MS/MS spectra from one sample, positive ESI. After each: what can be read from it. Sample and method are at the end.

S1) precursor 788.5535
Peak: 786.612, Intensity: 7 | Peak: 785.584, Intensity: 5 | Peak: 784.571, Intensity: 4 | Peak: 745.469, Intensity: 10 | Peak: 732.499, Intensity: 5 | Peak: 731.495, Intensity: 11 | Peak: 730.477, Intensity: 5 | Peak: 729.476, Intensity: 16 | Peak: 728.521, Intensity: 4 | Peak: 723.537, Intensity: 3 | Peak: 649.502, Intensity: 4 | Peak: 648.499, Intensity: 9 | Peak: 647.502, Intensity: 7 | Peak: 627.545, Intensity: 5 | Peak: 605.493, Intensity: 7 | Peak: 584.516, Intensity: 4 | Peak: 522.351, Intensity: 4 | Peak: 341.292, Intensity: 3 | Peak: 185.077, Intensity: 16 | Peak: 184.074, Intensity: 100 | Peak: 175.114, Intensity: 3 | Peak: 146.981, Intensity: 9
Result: Composition C44H80NNaO7P+; not identified further. Likely class: Glycerophospholipids. Another ion of the same compound would help confirm this. Observed at 12.0 min.
Fragment ions: 146.981 C2H5NaO4P+; 605.493 C41H65O3+; 647.502 C43H67O4+; 729.476 C41H71NaO7P+ (C3H9N lost); 731.495 C41H73NaO7P+ (C3H7N lost)

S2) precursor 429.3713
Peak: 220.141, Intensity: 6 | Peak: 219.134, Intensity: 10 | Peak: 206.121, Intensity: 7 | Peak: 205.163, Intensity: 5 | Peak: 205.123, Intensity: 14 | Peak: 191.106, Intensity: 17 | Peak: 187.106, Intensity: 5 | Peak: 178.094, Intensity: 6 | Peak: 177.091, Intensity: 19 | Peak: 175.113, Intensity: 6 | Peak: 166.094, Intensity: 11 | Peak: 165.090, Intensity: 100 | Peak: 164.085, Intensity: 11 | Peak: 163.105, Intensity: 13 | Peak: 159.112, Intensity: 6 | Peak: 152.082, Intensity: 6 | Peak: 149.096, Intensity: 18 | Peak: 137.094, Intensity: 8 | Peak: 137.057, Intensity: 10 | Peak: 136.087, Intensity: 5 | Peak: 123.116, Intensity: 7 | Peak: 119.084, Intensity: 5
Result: Composition C29H49O2+; not identified further. Observed at 11.9 min.
Fragment ions: 119.084 C9H11+; 123.116 C9H15+; 149.096 C10H13O+; 165.090 C10H13O2+; 191.106 C12H15O2+

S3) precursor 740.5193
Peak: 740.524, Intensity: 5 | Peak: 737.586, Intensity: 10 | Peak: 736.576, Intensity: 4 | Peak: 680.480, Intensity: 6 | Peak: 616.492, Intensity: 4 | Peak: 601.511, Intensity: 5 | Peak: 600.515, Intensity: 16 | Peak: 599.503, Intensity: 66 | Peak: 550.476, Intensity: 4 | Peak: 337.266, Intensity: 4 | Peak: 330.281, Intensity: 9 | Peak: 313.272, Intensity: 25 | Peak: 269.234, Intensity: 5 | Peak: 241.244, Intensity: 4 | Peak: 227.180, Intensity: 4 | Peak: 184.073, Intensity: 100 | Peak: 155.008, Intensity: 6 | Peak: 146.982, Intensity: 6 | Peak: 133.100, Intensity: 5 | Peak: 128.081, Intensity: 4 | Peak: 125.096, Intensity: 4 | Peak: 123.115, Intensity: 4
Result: Composition C41H75NO8P+; not identified further. Likely class: Glycerophospholipids. Observed at 11.7 min.
Fragment ions: 123.115 C9H15+; 133.100 C10H13+; 155.008 C3H8O5P+; 313.272 C19H37O3+; 599.503 C39H67O4+; 616.492 C38H66NO5+; 740.524 C41H75NO8P+ (precursor)

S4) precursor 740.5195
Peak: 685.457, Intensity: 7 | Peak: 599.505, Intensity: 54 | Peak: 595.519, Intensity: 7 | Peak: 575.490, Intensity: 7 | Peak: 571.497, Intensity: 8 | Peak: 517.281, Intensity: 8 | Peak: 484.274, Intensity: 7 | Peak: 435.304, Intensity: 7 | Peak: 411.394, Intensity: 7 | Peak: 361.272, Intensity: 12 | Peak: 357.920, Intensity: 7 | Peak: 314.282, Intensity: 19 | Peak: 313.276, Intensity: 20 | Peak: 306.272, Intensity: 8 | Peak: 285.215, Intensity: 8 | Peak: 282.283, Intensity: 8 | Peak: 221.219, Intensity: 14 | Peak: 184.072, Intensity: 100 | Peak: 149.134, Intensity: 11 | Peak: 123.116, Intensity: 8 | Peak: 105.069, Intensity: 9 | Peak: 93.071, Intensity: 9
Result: Composition C41H75NO8P+; not identified further. Likely class: Glycerophospholipids. Observed at 11.9 min.
Fragment ions: 105.069 C8H9+; 123.116 C9H15+; 314.282 C22H36N+; 361.272 C23H37O3+; 411.394 C30H51+; 595.519 C37H72O3P+

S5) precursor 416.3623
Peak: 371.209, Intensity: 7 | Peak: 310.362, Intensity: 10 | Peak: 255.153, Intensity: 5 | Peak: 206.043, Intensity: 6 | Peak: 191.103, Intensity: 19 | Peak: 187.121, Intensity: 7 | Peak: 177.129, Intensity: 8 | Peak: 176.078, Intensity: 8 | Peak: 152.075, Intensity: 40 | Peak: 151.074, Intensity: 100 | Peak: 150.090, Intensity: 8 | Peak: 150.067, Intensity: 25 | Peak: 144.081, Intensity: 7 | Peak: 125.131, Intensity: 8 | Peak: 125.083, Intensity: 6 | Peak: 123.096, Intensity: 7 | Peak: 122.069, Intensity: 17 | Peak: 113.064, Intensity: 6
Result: Unassigned. Observed at 11.3 min.

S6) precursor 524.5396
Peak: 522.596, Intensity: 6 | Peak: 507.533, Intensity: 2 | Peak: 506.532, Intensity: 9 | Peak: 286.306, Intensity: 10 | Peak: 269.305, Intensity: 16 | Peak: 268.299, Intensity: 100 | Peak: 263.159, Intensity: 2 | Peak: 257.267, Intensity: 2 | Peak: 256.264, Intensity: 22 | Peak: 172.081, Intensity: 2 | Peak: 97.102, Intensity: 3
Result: C34H70NO2+; most likely C34H69NO2 as [M+H]+. No structure assigned. Observed at 11.5 min.
Fragment ions: 268.299 C18H38N+
Candidates for C34H69NO2 [M+H]+, with the chance of each: 0.30 N-[(2S,3R)-3-hydroxyoctadecan-2-yl]hexadecanamide, CCCCCCCCCCCCCCCC(=O)NC(C)C(O)CCCCCCCCCCCCCCC; 0.70 none of these

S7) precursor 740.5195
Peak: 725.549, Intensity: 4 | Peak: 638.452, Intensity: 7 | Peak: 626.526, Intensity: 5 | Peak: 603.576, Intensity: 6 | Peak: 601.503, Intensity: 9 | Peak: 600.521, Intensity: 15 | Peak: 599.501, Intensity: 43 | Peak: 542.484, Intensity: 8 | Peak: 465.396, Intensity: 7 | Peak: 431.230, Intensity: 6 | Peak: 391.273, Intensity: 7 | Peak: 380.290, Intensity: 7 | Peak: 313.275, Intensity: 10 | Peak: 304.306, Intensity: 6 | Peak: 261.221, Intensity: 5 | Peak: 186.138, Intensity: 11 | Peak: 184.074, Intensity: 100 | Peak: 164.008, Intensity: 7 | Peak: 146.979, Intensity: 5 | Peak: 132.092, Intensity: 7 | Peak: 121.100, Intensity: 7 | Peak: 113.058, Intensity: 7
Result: Composition C41H75NO8P+; not identified further. Likely class: Glycerophospholipids. Observed at 11.8 min.
Fragment ions: 113.058 C6H9O2+; 121.100 C9H13+; 186.138 C14H18+•; 599.501 C39H67O4+; 626.526 C37H73NO4P+; 638.452 C36H65NO6P+

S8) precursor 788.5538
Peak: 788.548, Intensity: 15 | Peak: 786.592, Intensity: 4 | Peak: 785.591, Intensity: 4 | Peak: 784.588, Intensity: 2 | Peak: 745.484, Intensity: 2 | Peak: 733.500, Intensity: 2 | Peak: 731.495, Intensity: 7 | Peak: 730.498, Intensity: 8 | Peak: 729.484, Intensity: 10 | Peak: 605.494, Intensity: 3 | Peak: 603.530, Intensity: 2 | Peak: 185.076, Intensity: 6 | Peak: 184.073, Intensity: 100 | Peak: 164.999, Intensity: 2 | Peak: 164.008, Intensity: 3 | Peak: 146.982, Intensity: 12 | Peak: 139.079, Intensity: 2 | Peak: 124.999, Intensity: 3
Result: Composition C44H80NNaO7P+; not identified further. Another ion of the same compound would help confirm this. Observed at 12.0 min.
Fragment ions: 146.982 C4H4O4P+; 731.495 C41H73NaO7P+ (C3H7N lost); 788.548 C44H80NNaO7P+ (precursor)

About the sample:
Organism or sample type: Homo sapiens
Acquired on: maXis
Extract: ethyl acetate and methanol
Clinical group: cystic fibrosis
Material: sputum
Method: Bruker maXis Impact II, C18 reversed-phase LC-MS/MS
Dataset: Longitudinal CF Sputum Samples
